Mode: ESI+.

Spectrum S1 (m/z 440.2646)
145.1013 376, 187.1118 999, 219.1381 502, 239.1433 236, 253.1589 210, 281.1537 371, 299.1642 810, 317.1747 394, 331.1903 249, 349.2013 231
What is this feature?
Ion C23H38NO7+, likely [M+NH4]+ of C23H34O7; structure open. Estimated probability 0.99. It comes off at 609 s.
Fragment ions: 145.1013: C11H13+; 187.1118: C13H15O+; 219.1381: C14H19O2+; 239.1433: C17H19O+; 331.1903: C20H27O4+ (loss of C3H11NO3); 349.2013: C20H29O5+ (loss of C3H9NO2)

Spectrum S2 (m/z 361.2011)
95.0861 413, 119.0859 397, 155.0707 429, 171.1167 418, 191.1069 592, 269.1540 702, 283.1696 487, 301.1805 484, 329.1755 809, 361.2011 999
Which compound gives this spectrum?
The ion is C21H29O5+. Estimated probability 1.00. It comes off at 609 s.
Fragment ions: 95.0861: C7H11+; 119.0859: C9H11+; 155.0707: C8H11O3+; 171.1167: C13H15+ (loss of C8H14O5); 191.1069: C12H15O2+ (loss of C9H14O3); 269.1540: C18H21O2+ (loss of C3H8O3); 283.1696: C19H23O2+ (loss of C2H6O3); 301.1805: C19H25O3+ (loss of C2H4O2); 329.1755: C20H25O4+ (loss of CH4O); 361.2011: C21H29O5+ precursor

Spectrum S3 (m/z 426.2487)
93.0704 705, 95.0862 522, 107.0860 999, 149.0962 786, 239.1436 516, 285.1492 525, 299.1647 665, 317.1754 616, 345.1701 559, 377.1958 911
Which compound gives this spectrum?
Ion C22H36NO7+, likely [M+NH4]+ of C22H32O7; structure open. Estimated probability 0.99. It comes off at 610 s.
Fragment ions: 93.0704: C7H9+; 95.0862: C7H11+; 107.0860: C8H11+; 149.0962: C10H13O+; 299.1647: C19H23O3+ (loss of C3H13NO4); 317.1754: C19H25O4+ (loss of C3H11NO3); 345.1701: C20H25O5+ (loss of C2H11NO2); 377.1958: C21H29O6+ (loss of CH7NO)

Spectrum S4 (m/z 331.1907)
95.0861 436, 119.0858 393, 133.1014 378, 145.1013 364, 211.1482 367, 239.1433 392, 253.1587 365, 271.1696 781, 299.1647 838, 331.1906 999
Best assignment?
The ion is C20H27O4+. Estimated probability 1.00. It comes off at 610 s.
Fragment ions: 95.0861: C7H11+; 119.0858: C9H11+; 133.1014: C10H13+ (loss of C10H14O4); 145.1013: C11H13+ (loss of C9H14O4); 211.1482: C16H19+ (loss of C4H8O4); 239.1433: C17H19O+ (loss of C3H8O3); 253.1587: C18H21O+ (loss of C2H6O3); 271.1696: C18H23O2+ (loss of C2H4O2); 299.1647: C19H23O3+ (loss of CH4O); 331.1906: C20H27O4+ precursor

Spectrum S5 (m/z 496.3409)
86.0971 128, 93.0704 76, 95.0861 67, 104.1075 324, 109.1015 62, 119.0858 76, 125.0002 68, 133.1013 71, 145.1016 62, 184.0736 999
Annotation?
Fragments are those of a lysophosphatidylcholine. Mass fits LPC 16:0, C24H50NO7P, as [M+H]+. The spectrum gives chain length, not branching or attachment site. It comes off at 611 s.
Fragment ions: 86.0971: C5H12N+; 93.0704: C7H9+; 95.0861: C7H11+; 104.1075: C5H14NO+; 109.1015: C8H13+; 119.0858: C9H11+; 125.0002: C2H6O4P+; 133.1013: C10H13+; 145.1016: C11H13+; 184.0736: C5H15NO4P+

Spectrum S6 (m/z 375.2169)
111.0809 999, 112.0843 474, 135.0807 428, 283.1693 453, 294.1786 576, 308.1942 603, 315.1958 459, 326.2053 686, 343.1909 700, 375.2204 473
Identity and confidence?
The ion is C22H31O5+. Estimated probability 1.00. It comes off at 612 s.
Fragment ions: 111.0809: C7H11O+; 135.0807: C9H11O+; 283.1693: C19H23O2+ (loss of C3H8O3); 315.1958: C20H27O3+ (loss of C2H4O2); 343.1909: C21H27O4+ (loss of CH4O); 375.2204: C22H31O5+ precursor

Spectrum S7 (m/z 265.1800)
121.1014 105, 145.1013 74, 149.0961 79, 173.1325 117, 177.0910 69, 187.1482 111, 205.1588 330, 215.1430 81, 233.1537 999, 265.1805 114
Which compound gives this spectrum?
The ion is C16H25O3+. Estimated probability 1.00. It comes off at 612 s.
Fragment ions: 121.1014: C9H13+ (loss of C7H12O3); 145.1013: C11H13+ (loss of C5H12O3); 149.0961: C10H13O+ (loss of C6H12O2); 173.1325: C13H17+ (loss of C3H8O3); 177.0910: C11H13O2+ (loss of C5H12O); 187.1482: C14H19+ (loss of C2H6O3); 205.1588: C14H21O+ (loss of C2H4O2); 215.1430: C15H19O+ (loss of CH6O2); 233.1537: C15H21O2+ (loss of CH4O); 265.1805: C16H25O3+ precursor

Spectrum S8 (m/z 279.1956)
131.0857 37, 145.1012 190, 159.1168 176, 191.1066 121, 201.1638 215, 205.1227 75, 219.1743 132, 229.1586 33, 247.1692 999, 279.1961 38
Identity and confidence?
The ion is C17H27O3+. Estimated probability 1.00. It comes off at 620 s.
Fragment ions: 145.1012: C11H13+ (loss of C6H14O3); 159.1168: C12H15+ (loss of C5H12O3); 191.1066: C12H15O2+ (loss of C5H12O); 201.1638: C15H21+ (loss of C2H6O3); 205.1227: C13H17O2+ (loss of C4H10O); 219.1743: C15H23O+ (loss of C2H4O2); 247.1692: C16H23O2+ (loss of CH4O); 279.1961: C17H27O3+ precursor

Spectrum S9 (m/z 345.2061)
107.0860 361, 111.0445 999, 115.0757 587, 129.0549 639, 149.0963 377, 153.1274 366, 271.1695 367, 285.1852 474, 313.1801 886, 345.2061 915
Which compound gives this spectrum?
The ion is C21H29O4+. Estimated probability 0.99. It comes off at 624 s.
Fragment ions: 107.0860: C8H11+; 111.0445: C6H7O2+; 115.0757: C6H11O2+; 129.0549: C6H9O3+; 149.0963: C10H13O+ (loss of C11H16O3); 153.1274: C10H17O+ (loss of C11H12O3); 271.1695: C18H23O2+ (loss of C3H6O2); 285.1852: C19H25O2+ (loss of C2H4O2); 313.1801: C20H25O3+ (loss of CH4O); 345.2061: C21H29O4+ precursor

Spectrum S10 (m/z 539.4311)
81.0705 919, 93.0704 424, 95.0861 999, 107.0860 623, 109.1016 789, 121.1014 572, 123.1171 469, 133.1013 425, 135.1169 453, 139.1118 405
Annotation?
Ion C32H59O6+; neutral C32H58O6, RDBE 4; structure open. It comes off at 625 s.
Fragment ions: 81.0705: C6H9+; 93.0704: C7H9+; 95.0861: C7H11+; 107.0860: C8H11+; 109.1016: C8H13+; 121.1014: C9H13+; 123.1171: C9H15+; 133.1013: C10H13+; 135.1169: C10H15+; 139.1118: C9H15O+

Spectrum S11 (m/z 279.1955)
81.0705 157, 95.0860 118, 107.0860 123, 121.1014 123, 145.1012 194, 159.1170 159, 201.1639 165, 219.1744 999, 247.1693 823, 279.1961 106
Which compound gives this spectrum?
The ion is C17H27O3+. Estimated probability 1.00. It comes off at 627 s.
Fragment ions: 81.0705: C6H9+ (loss of C11H18O3); 95.0860: C7H11+ (loss of C10H16O3); 107.0860: C8H11+ (loss of C9H16O3); 121.1014: C9H13+ (loss of C8H14O3); 145.1012: C11H13+ (loss of C6H14O3); 159.1170: C12H15+ (loss of C5H12O3); 201.1639: C15H21+ (loss of C2H6O3); 219.1744: C15H23O+ (loss of C2H4O2); 247.1693: C16H23O2+ (loss of CH4O); 279.1961: C17H27O3+ precursor

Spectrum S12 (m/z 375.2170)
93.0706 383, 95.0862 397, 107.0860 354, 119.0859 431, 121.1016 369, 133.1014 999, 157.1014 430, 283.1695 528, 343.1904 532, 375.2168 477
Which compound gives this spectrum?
The ion is C22H31O5+. Estimated probability 1.00. It comes off at 629 s.
Fragment ions: 93.0706: C7H9+; 95.0862: C7H11+; 107.0860: C8H11+; 119.0859: C9H11+; 121.1016: C9H13+; 133.1014: C10H13+; 157.1014: C12H13+; 283.1695: C19H23O2+ (loss of C3H8O3); 343.1904: C21H27O4+ (loss of CH4O); 375.2168: C22H31O5+ precursor

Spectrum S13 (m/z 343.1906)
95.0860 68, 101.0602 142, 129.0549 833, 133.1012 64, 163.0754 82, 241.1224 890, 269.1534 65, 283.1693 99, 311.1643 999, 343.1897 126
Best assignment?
The ion is C21H27O4+. Estimated probability 1.00. It comes off at 629 s.
Fragment ions: 95.0860: C7H11+; 101.0602: C5H9O2+; 129.0549: C6H9O3+; 133.1012: C10H13+; 163.0754: C10H11O2+ (loss of C11H16O2); 241.1224: C16H17O2+ (loss of C5H10O2); 269.1534: C18H21O2+ (loss of C3H6O2); 283.1693: C19H23O2+ (loss of C2H4O2); 311.1643: C20H23O3+ (loss of CH4O); 343.1897: C21H27O4+ precursor

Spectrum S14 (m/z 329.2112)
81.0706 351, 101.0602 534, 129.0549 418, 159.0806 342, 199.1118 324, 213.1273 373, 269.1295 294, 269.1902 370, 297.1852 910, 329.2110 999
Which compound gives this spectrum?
The ion is C21H29O3+. Estimated probability 0.99. It comes off at 631 s.
Fragment ions: 81.0706: C6H9+; 101.0602: C5H9O2+; 129.0549: C6H9O3+; 159.0806: C11H11O+ (loss of C10H18O2); 199.1118: C14H15O+ (loss of C7H14O2); 213.1273: C15H17O+ (loss of C6H12O2); 269.1902: C19H25O+ (loss of C2H4O2); 297.1852: C20H25O2+ (loss of CH4O); 329.2110: C21H29O3+ precursor

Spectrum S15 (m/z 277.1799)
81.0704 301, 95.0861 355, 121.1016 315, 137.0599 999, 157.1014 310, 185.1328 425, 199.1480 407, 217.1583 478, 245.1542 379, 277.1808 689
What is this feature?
The ion is C17H25O3+. Estimated probability 1.00. It comes off at 634 s.
Fragment ions: 81.0704: C6H9+ (loss of C11H16O3); 95.0861: C7H11+ (loss of C10H14O3); 121.1016: C9H13+ (loss of C8H12O3); 137.0599: C8H9O2+ (loss of C9H16O); 157.1014: C12H13+ (loss of C5H12O3); 185.1328: C14H17+ (loss of C3H8O3); 199.1480: C15H19+ (loss of C2H6O3); 217.1583: C15H21O+ (loss of C2H4O2); 245.1542: C16H21O2+ (loss of CH4O); 277.1808: C17H25O3+ precursor

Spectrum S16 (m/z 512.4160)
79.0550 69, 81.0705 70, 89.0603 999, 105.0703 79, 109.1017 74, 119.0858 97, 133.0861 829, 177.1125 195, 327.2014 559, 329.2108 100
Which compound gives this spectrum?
Ion C26H58NO8+, likely [M+NH4]+ of C26H54O8; structure open. Likely class: Organooxygen compounds. Estimated probability 0.90. It comes off at 636 s.
Possible structures for C26H54O8 [M+NH4]+ (probability): 30% Dodecylheptaglycol, CCCCCCCCCCCCOCCOCCOCCOCCOCCOCCOCCO; 5% CCCCCCCCCCC(C)OCCOCCOCCOCCOCCOCCOCCO (in silico); 65% something else
Fragment ions: 79.0550: C6H7+; 81.0705: C6H9+; 89.0603: C4H9O2+; 105.0703: C8H9+; 109.1017: C8H13+; 119.0858: C9H11+; 133.0861: C6H13O3+; 177.1125: C8H17O4+; 327.2014: C14H31O8+ (loss of C12H27N)

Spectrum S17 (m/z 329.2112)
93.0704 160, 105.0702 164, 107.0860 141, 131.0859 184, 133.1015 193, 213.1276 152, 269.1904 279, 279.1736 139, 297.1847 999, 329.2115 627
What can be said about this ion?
The ion is C21H29O3+. Estimated probability 1.00. It comes off at 638 s.
Fragment ions: 93.0704: C7H9+; 105.0702: C8H9+; 107.0860: C8H11+; 131.0859: C10H11+ (loss of C11H18O3); 133.1015: C10H13+ (loss of C11H16O3); 213.1276: C15H17O+ (loss of C6H12O2); 269.1904: C19H25O+ (loss of C2H4O2); 297.1847: C20H25O2+ (loss of CH4O); 329.2115: C21H29O3+ precursor

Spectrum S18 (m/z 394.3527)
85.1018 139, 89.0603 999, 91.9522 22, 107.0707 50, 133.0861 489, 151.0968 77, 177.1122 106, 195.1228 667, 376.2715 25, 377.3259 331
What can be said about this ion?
Ion C21H48NO5+, likely [M+NH4]+ of C21H44O5; structure open. Estimated probability 0.95. It comes off at 662 s.
Possible structures for C21H44O5 [M+NH4]+ (probability): 13% 2-[2-[2-(2-tridecoxyethoxy)ethoxy]ethoxy]ethanol, CCCCCCCCCCCCCOCCOCCOCCOCCO; 6% 2-[2-[2-(2-tridecan-7-yloxyethoxy)ethoxy]ethoxy]ethanol, CCCCCCC(CCCCCC)OCCOCCOCCOCCO; 4% CCCCCCCCCCCC(C)OCCOCCOCCOCCO (in silico); 77% something else
Fragment ions: 85.1018: C6H13+; 107.0707: C4H11O3+; 151.0968: C6H15O4+; 195.1228: C8H19O5+ (loss of C13H29N); 377.3259: C21H45O5+ (loss of NH3)

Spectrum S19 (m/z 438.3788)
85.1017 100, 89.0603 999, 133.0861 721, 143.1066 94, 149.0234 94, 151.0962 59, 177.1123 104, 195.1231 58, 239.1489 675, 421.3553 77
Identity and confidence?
Ion C23H52NO6+, likely [M+NH4]+ of C23H48O6; structure open. Likely class: Organooxygen compounds. Estimated probability 0.94. It comes off at 663 s.
Possible structures for C23H48O6 [M+NH4]+ (probability): 22% 2-[2-[2-[2-(2-tridecoxyethoxy)ethoxy]ethoxy]ethoxy]ethanol, CCCCCCCCCCCCCOCCOCCOCCOCCOCCO; 5% CCCCCCCCCCCC(C)OCCOCCOCCOCCOCCO (in silico); 73% something else
Fragment ions: 85.1017: C6H13+; 143.1066: C8H15O2+; 151.0962: C6H15O4+; 195.1231: C8H19O5+; 239.1489: C10H23O6+ (loss of C13H29N)

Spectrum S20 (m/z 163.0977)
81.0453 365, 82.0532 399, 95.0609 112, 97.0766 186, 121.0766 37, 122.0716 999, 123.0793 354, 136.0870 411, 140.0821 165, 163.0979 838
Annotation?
The ion is C8H11N4+. Estimated probability 1.00. It comes off at 665 s.
Fragment ions: 81.0453: C4H5N2+ (loss of C4H6N2); 95.0609: C5H7N2+ (loss of C3H4N2); 97.0766: C5H9N2+ (loss of C3H2N2); 122.0716: C6H8N3+ (loss of C2H3N); 123.0793: C6H9N3+•; 136.0870: C7H10N3+ (loss of HCN); 163.0979: C8H11N4+ precursor

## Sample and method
Source given for the study: environmental samples
Instrument: Q Exactive
Study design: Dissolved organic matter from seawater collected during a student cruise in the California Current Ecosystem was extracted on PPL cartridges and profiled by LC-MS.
Material: seawater dissolved organic matter
Setting: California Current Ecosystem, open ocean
Extract: solid-phase extraction, PPL cartridge
Title: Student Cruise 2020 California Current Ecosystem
